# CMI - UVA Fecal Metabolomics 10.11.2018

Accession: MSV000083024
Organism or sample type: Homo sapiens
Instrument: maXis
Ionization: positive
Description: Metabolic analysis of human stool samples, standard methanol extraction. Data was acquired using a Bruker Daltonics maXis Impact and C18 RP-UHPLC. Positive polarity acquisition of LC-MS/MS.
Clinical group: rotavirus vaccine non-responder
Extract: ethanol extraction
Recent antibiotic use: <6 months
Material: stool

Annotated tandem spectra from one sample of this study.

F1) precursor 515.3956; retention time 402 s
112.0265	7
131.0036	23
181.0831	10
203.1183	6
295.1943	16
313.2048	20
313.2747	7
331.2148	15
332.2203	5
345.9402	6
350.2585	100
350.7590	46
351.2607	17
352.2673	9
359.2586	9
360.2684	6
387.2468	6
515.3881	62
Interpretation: No confident match or formula.

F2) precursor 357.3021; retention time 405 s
81.0708	30	C6H9+
83.0865	24	C6H11+
95.0857	30	C7H11+
97.1020	18	C7H13+
107.0868	13	C8H11+
109.1020	10	C8H13+
121.1013	24	C9H13+
135.1180	37	C10H15+
149.1331	22	C11H17+
163.0755	11
165.1663	15
247.2451	39	C18H31+
248.2453	16
265.2540	100	C18H33O+ (loss of C3H8O3)
339.2933	99	C21H39O3+ (loss of H2O)
340.2934	12
355.2822	19
357.3065	13
Interpretation: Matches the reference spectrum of MG 18:1: C21H40O4, ion [M+H]+.

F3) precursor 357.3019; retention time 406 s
81.0695	30	C6H9+
83.0858	22	C6H11+
93.0694	15
95.0855	32	C7H11+
97.1025	20	C7H13+
109.1010	15	C8H13+
121.1030	46	C9H13+
135.1179	33	C10H15+
137.1336	10	C10H17+
149.1345	26
163.1497	10	C12H19+
165.1653	8	C12H21+
177.1646	8	C13H21+
247.2439	59	C18H31+
265.2544	100	C18H33O+ (loss of C3H8O3)
266.2588	19
339.2923	94	C21H39O3+ (loss of H2O)
340.2960	21
Interpretation: [M+H]+ of MG 18:1, C21H40O4; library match, given at the level the spectrum supports.

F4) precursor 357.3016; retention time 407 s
81.0705	33	C6H9+
83.0853	28	C6H11+
85.1009	12	C6H13+
95.0860	53	C7H11+
97.1026	32	C7H13+
107.0867	20	C8H11+
109.1028	28	C8H13+
111.1155	16
121.1021	46	C9H13+
123.1154	19
125.1332	17	C9H17+
135.1163	25
247.2435	57	C18H31+
265.2545	100	C18H33O+ (loss of C3H8O3)
266.2591	19
339.2903	96	C21H39O3+ (loss of H2O)
340.2934	20
355.2780	17
Interpretation: [M+H]+ of MG 18:1, C21H40O4; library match, given at the level the spectrum supports.

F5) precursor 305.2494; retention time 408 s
81.0707	19	C6H9+
89.0216	15
93.0716	13
95.0859	27	C7H11+
105.0708	16	C8H9+
107.0872	17	C8H11+
109.1027	12	C8H13+
119.0867	22	C9H11+
131.0845	12
133.1027	19	C10H13+
147.1186	14	C11H15+
163.1462	15
191.1801	14	C14H23+
193.1260	12
207.1412	14
221.1537	21	C14H21O2+ (loss of C6H12)
287.2509	14
305.2496	100	C20H33O2+ (precursor)
Interpretation: The ion is C20H33O2+.

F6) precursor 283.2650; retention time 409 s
79.0563	27
81.0696	45	C6H9+
83.0859	100	C6H11+
86.1053	28
91.0538	27	C7H7+
95.0859	54	C7H11+
97.1012	83	C7H13+
107.0858	31	C8H11+
111.0834	32
111.1180	48	C8H15+
121.0989	43
125.0973	36	C8H13O+
135.1192	64
139.1123	29	C9H15O+
149.1345	38
219.2100	33
247.2420	72	C18H31+ (loss of 2 H2O)
283.2637	29	C18H35O2+ (precursor)
Interpretation: The ion is C18H35O2+.

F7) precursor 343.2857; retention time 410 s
81.0697	38	C6H9+
83.0851	71	C6H11+
93.0703	51	C7H9+
95.0858	54	C7H11+
97.0633	25
97.1020	30	C7H13+
111.0830	30
125.0976	31	C8H13O+
135.1172	49	C10H15+
149.1328	61	C11H17+
153.1287	24	C10H17O+
163.0756	100
163.1478	26
177.1625	29
195.1792	23
213.1833	34
247.2426	64	C18H31+ (loss of C2H8O4)
265.2533	94	C18H33O+ (loss of C2H6O3)
Interpretation: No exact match. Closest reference: FA 18:1 ethyl ester ([M+H]+ 311.2945), shifted by +31.9898 (+O2). Likely C20H38O4, observed as [M+H]+. The formula is firmer than the structure.

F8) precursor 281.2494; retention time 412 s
81.0694	50	C6H9+
83.0856	98	C6H11+
95.0863	44	C7H11+
97.1016	100	C7H13+
109.1016	31	C8H13+
111.1183	38	C8H15+
121.1020	29	C9H13+
125.1331	27	C9H17+
135.1167	32	C10H15+
147.1184	25	C11H15+
149.1341	28	C11H17+
151.1118	32	C10H15O+
153.1293	30	C10H17O+
165.1289	30	C11H17O+
175.1508	24
179.1455	28
245.2281	73	C18H29+ (loss of 2 H2O)
263.2411	68
Interpretation: Likely formula C18H32O2 ([M+H]+, ion C18H33O2+). Likely class: Fatty Acyls.

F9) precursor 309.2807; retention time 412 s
81.0708	58	C6H9+
83.0862	75	C6H11+
95.0853	41	C7H11+
97.1015	72	C7H13+
109.1012	18	C8H13+
111.1176	23	C8H15+
119.0855	32	C9H11+
123.1165	26	C9H15+
133.1018	38	C10H13+
135.1176	18	C10H15+
147.1158	30
149.1347	19
161.1319	26
163.1483	19	C12H19+
179.1833	19
245.2271	100	C18H29+ (loss of C2H8O2)
246.2309	19
263.2386	98	C18H31O+ (loss of C2H6O)
Interpretation: Likely formula C20H36O2 ([M+H]+, ion C20H37O2+).

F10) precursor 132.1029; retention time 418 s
86.0964	100	C5H12N+ (loss of CH2O2)
89.0032	23
99.9231	9
102.9436	9
106.0159	9
115.9659	10
116.9714	8
117.9582	5
118.9019	3
126.9696	4
132.1031	39	C6H14NO2+ (precursor)
Interpretation: Likely formula C6H13NO2 ([M+H]+, ion C6H14NO2+).
Chance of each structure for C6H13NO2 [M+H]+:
- Leucine, CC(C)CC(N)C(=O)O, p=50%
- Isoleucine, CCC(C)C(N)C(=O)O, p=7%
- not listed, p=43%

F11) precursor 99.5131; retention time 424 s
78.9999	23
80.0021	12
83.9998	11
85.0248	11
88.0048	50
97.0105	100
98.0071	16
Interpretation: No annotation.

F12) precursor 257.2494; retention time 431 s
76.0476	8
83.0855	28	C6H11+
85.1016	63	C6H13+
89.0607	23
95.0884	20
97.1016	10	C7H13+
101.0587	14
103.0770	46	C5H11O2+
104.0817	7
107.0873	9
113.0977	7	C7H13O+
117.0904	12
131.1085	14
149.1211	9
213.1572	8
215.2017	9	C13H27O2+ (loss of C3H6)
219.1962	8
257.2508	100	C16H33O2+ (precursor)
Interpretation: The ion is C16H33O2+. Likely class: Fatty Acyls.
Chance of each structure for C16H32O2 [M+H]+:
- Methyl pentadecanoate, CCCCCCCCCCCCCCC(=O)OC, p=10%
- not listed, p=90%

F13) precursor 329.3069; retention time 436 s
81.0708	21	C6H9+
83.0856	40	C6H11+
85.1005	20
93.0708	20	C7H9+
95.0865	32	C7H11+
97.0646	15	C6H9O+
97.1025	44	C7H13+
107.0849	26
109.1010	18	C8H13+
111.1194	13
121.1013	26	C9H13+
123.1162	15
135.1178	33	C10H15+
149.1341	25	C11H17+
247.2451	100	C18H31+ (loss of C2H10O3)
265.2534	92	C18H33O+ (loss of C2H8O2)
266.2603	27
311.2985	30
Interpretation: Likely formula C20H40O3 ([M+H]+, ion C20H41O3+).
Chance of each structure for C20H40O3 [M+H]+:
- ethyl 12-hydroxyoctadecanoate, CCCCCCC(O)CCCCCCCCCCC(=O)OCC, p=6%
- ethyl 10-hydroxyoctadecanoate, CCCCCCCCC(O)CCCCCCCCC(=O)OCC, p=6%
- ethyl 9-hydroxyoctadecanoate, CCCCCCCCCC(O)CCCCCCCC(=O)OCC, p=4%
- ethyl 7-hydroxyoctadecanoate, CCCCCCCCCCCC(O)CCCCCC(=O)OCC, p=3%
- not listed, p=81%

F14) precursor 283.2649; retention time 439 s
81.0711	47	C6H9+
83.0862	97	C6H11+
85.1024	65	C6H13+
93.0704	51	C7H9+
95.0862	100	C7H11+
97.0656	33	C6H9O+
97.1022	77	C7H13+
111.1182	33	C8H15+
115.0770	32	C6H11O2+
121.1018	31	C9H13+
125.0969	37	C8H13O+
135.1176	40	C10H15+
139.1139	39
149.1329	45	C11H17+
153.1285	36	C10H17O+
163.1493	45
247.2437	61	C18H31+ (loss of 2 H2O)
265.2552	49	C18H33O+ (loss of H2O)
Interpretation: The ion is C18H35O2+.

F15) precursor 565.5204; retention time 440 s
81.0707	9	C6H9+
83.0861	15	C6H11+
85.1007	9	C6H13+
95.0866	17	C7H11+
97.0650	10	C6H9O+
97.1016	13	C7H13+
109.1012	12	C8H13+
121.1013	16	C9H13+
135.1180	19	C10H15+
149.1328	10	C11H17+
153.1289	8	C10H17O+
157.1243	9	C9H17O2+
163.1460	8
247.2452	27
265.2551	100	C18H33O+
266.2579	24
283.2669	11
529.5020	13	C36H65O2+ (loss of 2 H2O)
Interpretation: The ion is C36H69O4+.

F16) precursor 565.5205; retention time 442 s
83.0860	10	C6H11+
85.1018	10	C6H13+
95.0861	8	C7H11+
97.1019	9	C7H13+
109.1017	8	C8H13+
121.1015	7	C9H13+
135.1196	10
149.1342	8	C11H17+
153.1281	7	C10H17O+
167.1450	8	C11H19O+
181.1612	7
247.2437	33	C18H31+
248.2473	8
265.2548	100	C18H33O+
266.2572	19
283.2664	19	C18H35O2+
529.5001	16	C36H65O2+ (loss of 2 H2O)
530.5098	7
Interpretation: The ion is C36H69O4+.

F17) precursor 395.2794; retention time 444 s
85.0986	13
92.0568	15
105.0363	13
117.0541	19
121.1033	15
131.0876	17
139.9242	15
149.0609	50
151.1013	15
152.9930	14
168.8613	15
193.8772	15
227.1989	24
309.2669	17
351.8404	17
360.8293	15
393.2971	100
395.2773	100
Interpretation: Unknown.

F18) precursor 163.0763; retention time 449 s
105.0337	100	C7H5O+ (loss of C3H6O)
105.0959	4
117.9607	16
140.9977	13
145.9551	16
151.9436	12
160.9943	14
Interpretation: Likely formula C10H10O2 ([M+H]+, ion C10H11O2+).
Chance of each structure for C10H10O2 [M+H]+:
- Benzoylacetone, CC(=O)CC(=O)c1ccccc1, p=44%
- Allyl benzoate, C=CCOC(=O)c1ccccc1, p=12%
- [6-(2-methoxyethenyl)cyclohexa-2,4-dien-1-ylidene]methanone, COC=CC1C=CC=CC1=C=O, p=7%
- not listed, p=37%

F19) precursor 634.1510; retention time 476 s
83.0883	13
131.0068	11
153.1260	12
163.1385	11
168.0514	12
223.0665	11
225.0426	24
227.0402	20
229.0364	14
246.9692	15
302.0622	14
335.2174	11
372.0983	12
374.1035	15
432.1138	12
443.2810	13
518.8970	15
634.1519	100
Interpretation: Not annotated.

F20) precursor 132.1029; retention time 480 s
86.0590	3
86.0970	100	C5H12N+ (loss of CH2O2)
88.0058	17
89.0049	10
97.0121	20
98.0088	7
100.0118	7
102.9425	6
110.0146	8
115.9678	8
132.1027	23	C6H14NO2+ (precursor)
Interpretation: Likely formula C6H13NO2 ([M+H]+, ion C6H14NO2+). Likely class: Carboxylic acids and derivatives.
Chance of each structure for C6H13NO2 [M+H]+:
- Leucine, CC(C)CC(N)C(=O)O, p=13%
- Isoleucine, CCC(C)C(N)C(=O)O, p=6%
- Norleucine, CCCCC(N)C(=O)O, p=4%
- not listed, p=77%

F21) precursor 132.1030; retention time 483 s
86.0974	100	C5H12N+ (loss of CH2O2)
88.0052	23
93.0004	9
98.0051	6
98.9650	9
100.0169	13
107.0172	7
110.9156	6
111.0213	7
111.9423	5
112.9670	4
115.9616	13
124.9652	5
132.1022	26	C6H14NO2+ (precursor)
Interpretation: Likely formula C6H13NO2 ([M+H]+, ion C6H14NO2+).
Chance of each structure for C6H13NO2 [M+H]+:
- Leucine, CC(C)CC(N)C(=O)O, p=17%
- Isoleucine, CCC(C)C(N)C(=O)O, p=5%
- not listed, p=78%

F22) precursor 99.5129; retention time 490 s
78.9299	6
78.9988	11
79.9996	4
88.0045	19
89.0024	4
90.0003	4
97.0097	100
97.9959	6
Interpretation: No confident match or formula.

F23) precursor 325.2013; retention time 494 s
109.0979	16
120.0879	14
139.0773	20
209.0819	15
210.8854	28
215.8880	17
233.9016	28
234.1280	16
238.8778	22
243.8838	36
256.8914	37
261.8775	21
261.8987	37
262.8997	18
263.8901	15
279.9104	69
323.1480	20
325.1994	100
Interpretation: Unknown.

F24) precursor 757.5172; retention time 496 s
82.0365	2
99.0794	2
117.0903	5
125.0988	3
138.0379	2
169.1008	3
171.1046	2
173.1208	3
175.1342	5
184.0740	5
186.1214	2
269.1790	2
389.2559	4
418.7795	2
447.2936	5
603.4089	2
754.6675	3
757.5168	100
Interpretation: Unassigned.

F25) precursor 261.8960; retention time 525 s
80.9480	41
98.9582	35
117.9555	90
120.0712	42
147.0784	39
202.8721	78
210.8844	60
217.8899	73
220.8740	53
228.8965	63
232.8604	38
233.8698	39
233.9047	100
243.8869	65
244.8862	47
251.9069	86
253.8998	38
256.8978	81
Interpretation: Unassigned.

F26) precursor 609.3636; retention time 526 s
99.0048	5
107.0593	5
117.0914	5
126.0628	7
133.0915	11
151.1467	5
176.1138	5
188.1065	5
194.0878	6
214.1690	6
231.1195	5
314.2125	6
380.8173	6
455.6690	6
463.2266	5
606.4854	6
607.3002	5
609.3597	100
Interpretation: No annotation.

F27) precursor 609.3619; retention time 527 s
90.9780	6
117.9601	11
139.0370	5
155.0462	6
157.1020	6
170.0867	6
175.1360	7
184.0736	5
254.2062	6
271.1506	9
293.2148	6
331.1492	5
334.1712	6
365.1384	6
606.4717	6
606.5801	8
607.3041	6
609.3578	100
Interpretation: No annotation.

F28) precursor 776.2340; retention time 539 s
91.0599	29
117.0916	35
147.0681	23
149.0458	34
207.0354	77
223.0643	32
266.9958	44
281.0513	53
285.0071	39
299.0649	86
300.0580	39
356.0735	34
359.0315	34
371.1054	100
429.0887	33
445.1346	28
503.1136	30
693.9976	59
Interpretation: No annotation.

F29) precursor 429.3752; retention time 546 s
85.0985	4
121.0994	5
133.0992	4
135.0835	6
137.0943	10
149.0962	6	C10H13O+
163.1101	17
165.0925	100	C10H13O2+
166.0985	7
177.0911	11	C11H13O2+
203.1463	7
205.1250	7
233.1591	5
247.1672	5
275.1984	6
411.3561	5
427.2961	5
429.3757	70	C29H49O2+ (precursor)
Interpretation: The ion is C29H49O2+.
